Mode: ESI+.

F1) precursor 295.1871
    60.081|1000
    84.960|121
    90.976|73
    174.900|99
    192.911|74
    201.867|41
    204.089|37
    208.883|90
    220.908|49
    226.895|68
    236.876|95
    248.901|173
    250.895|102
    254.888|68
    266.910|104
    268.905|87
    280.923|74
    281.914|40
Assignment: No confident match or formula. Elutes at 929 s.

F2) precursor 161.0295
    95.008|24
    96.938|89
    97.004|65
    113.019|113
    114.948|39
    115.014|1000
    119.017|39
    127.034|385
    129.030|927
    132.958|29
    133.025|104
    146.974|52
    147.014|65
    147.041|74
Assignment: Unknown. Elutes at 934 s.

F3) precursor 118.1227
    56.942|57
    58.065|179 C3H8N+ (loss of C3H8O)
    59.073|191
    72.081|130 C4H10N+ (loss of C2H6O)
    72.937|84
    74.096|38 C4H12N+ (loss of C2H4O)
    84.959|49
    85.963|57
    86.953|64
    90.947|125
    91.054|55
    100.075|76
    100.112|387 C6H14N+ (loss of H2O)
    102.947|56
    103.966|35
    104.963|260
    105.003|37
    118.122|1000 C6H16NO+ (precursor)
Assignment: Composition C6H16NO+; not identified further. (p = 1.00). Elutes at 936 s.
Ranked candidates for C6H15NO [M+H]+: N,N-Diethylethanolamine, CCN(CC)CCO, p=0.38; other, p=0.62

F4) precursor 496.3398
    60.081|29
    86.096|141 C5H12N+
    104.107|710 C5H14NO+
    125.000|84 C2H6O4P+
    184.073|1000 C5H15NO4P+
    185.077|34
    478.329|73 C24H49NO6P+ (loss of H2O)
    496.341|333 C24H51NO7P+ (precursor)
Assignment: lysophosphatidylcholine; LPC 16:0; C24H50NO7P; [M+H]+. The spectrum gives chain length, not branching or attachment site. Elutes at 937 s.

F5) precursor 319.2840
    57.070|233 C4H9+
    67.054|23
    71.086|237 C5H11+
    81.070|42
    85.101|165 C6H13+
    89.060|1000
    95.085|49
    97.101|25 C7H13+
    99.117|26 C7H15+
    107.070|47 C4H11O3+
    109.101|33
    123.117|25
    133.086|241
    145.065|28
    151.096|464 C6H15O4+
    155.061|23
    191.017|27
Assignment: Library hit: Triethylene Glycol Monododecyl Ether; C18H38O4; [M+H]+; CCCCCCCCCCCCOCCOCCOCCO. Chain, branch and double-bond positions are not determined. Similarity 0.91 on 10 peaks. Elutes at 941 s.

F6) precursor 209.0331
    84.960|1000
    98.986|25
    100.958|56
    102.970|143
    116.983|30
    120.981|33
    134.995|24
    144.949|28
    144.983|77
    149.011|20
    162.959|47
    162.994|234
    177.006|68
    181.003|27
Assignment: No annotation. Elutes at 942 s.

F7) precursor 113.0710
    69.045|309 C3H5N2+ (loss of C2H4O)
    69.070|19
    79.054|21
    81.045|12
    96.080|25
    97.065|10
    113.071|1000 C5H9N2O+ (precursor)
Assignment: Composition C5H9N2O+; not identified further. Possibly formed in the source. (p = 1.00). Elutes at 942 s.

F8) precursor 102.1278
    56.050|31
    57.070|51 C4H9+ (loss of C2H7N)
    58.065|118 C3H8N+ (loss of C3H8)
    59.049|33
    60.081|222 C3H10N+ (loss of C3H6)
    70.980|43
    71.049|184
    74.060|52
    74.096|27 C4H12N+ (loss of C2H4)
    84.959|30
    102.128|1000 C6H16N+ (precursor)
Assignment: Composition C6H16N+; not identified further. (p = 1.00). Elutes at 942 s.

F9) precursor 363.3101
    57.070|250 C4H9+
    69.070|23 C5H9+
    71.085|235 C5H11+
    73.065|30 C4H9O+
    85.101|183 C6H13+
    89.060|1000
    90.976|20
    97.101|33 C7H13+
    99.117|32 C7H15+
    107.070|76 C4H11O3+
    111.117|27 C8H15+
    133.086|451
    151.096|70 C6H15O4+
    177.112|108
    195.123|304 C8H19O5+
    363.307|199 C20H43O5+ (precursor)
Assignment: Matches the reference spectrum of 3,6,9,12-Tetraoxatetracosan-1-ol. Formula C20H42O5, ion [M+H]+, structure CCCCCCCCCCCCOCCOCCOCCOCCO. Chain, branch and double-bond positions are not determined. Elutes at 943 s.

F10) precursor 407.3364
    57.070|225 C4H9+
    71.085|219 C5H11+
    73.065|32 C4H9O+
    85.101|178 C6H13+
    89.060|1000
    97.101|35 C7H13+
    99.117|34 C7H15+
    107.070|27
    111.116|29 C8H15+
    113.132|27 C8H17+
    133.086|521
    151.096|39 C6H15O4+
    169.195|28 C12H25+
    177.111|111
    195.124|26
    239.149|148 C10H23O6+
    257.247|36
    407.331|71
Assignment: Putatively Laureth-5 (C22H46O6, [M+H]+): CCCCCCCCCCCCOCCOCCOCCOCCOCCO Chain isomers are possible. Elutes at 944 s.

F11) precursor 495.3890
    57.070|220 C4H9+
    71.086|219 C5H11+
    73.065|54 C4H9O+
    85.101|188 C6H13+
    87.044|32
    89.060|1000 C4H9O2+
    97.101|41 C7H13+
    99.117|36
    111.117|26
    113.132|25
    117.091|44 C6H13O2+
    133.086|581 C6H13O3+
    134.089|21
    169.195|33
    177.112|155 C8H17O4+
    213.222|24
    257.246|31
    327.200|37
Assignment: Composition C26H55O8+; not identified further. (p = 0.99). Elutes at 946 s.

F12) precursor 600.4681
    57.070|211 C4H9+
    71.085|205 C5H11+
    73.065|81 C4H9O+
    85.101|172 C6H13+
    87.044|57 C4H7O2+
    89.060|1000 C4H9O2+
    99.116|40 C7H15+
    117.091|79 C6H13O2+
    133.086|684 C6H13O3+
    150.082|42
    169.195|41 C12H25+
    177.112|269 C8H17O4+
    193.086|43
    221.138|56 C10H21O5+
    257.248|108
    301.274|75 C18H37O3+
    415.248|40
    583.447|132
Assignment: Putatively Polidocanol (C30H62O10, [M+NH4]+): CCCCCCCCCCCCOCCOCCOCCOCCOCCOCCOCCOCCOCCO The spectrum does not place double bonds or branches. Elutes at 948 s.

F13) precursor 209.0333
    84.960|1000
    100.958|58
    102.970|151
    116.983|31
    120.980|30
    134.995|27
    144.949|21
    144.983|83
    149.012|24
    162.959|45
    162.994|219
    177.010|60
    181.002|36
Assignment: Unassigned. Elutes at 950 s.

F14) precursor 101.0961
    55.054|75 C4H7+ (loss of C2H6O)
    56.050|30
    57.070|38
    58.065|61
    59.049|1000 C3H7O+ (loss of C3H6)
    60.081|110
    68.982|40
    69.070|363 C5H9+ (loss of CH4O)
    74.060|42
    84.089|32
    86.992|57
    90.870|27
    101.095|311 C6H13O+ (precursor)
Assignment: Composition C6H13O+; not identified further. (p = 1.00). Elutes at 956 s.

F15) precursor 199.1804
    69.070|59 C5H9+
    72.044|63 C3H6NO+
    74.096|1000 C4H12N+
    83.085|109 C6H11+
    100.076|375 C5H10NO+ (loss of C6H13N)
    111.117|66 C8H15+ (loss of C3H8N2O)
    155.079|51
    199.180|928 C11H23N2O+ (precursor)
Assignment: C11H23N2O+; most likely C11H22N2O as [M+H]+. No structure assigned. Class: Organic carbonic acids and derivatives. (p = 0.96). Elutes at 961 s.
Ranked candidates for C11H22N2O [M+H]+: 3-cyclohexyl-1,1-diethylurea, CCN(CC)C(=O)NC1CCCCC1, p=0.20; other, p=0.80

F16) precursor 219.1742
    53.912|19
    107.999|18
    137.109|19
    141.000|20
    159.117|23 C12H15+ (loss of C3H8O)
    163.111|43 C11H15O+ (loss of C4H8)
    203.142|106 C14H19O+ (loss of CH4)
    219.174|1000 C15H23O+ (precursor)
Assignment: Composition C15H23O+; not identified further. (p = 0.98). Elutes at 961 s.

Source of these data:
Source: Mus musculus
Instrument: Q Exactive HF
Material: pancreatic islets
Title: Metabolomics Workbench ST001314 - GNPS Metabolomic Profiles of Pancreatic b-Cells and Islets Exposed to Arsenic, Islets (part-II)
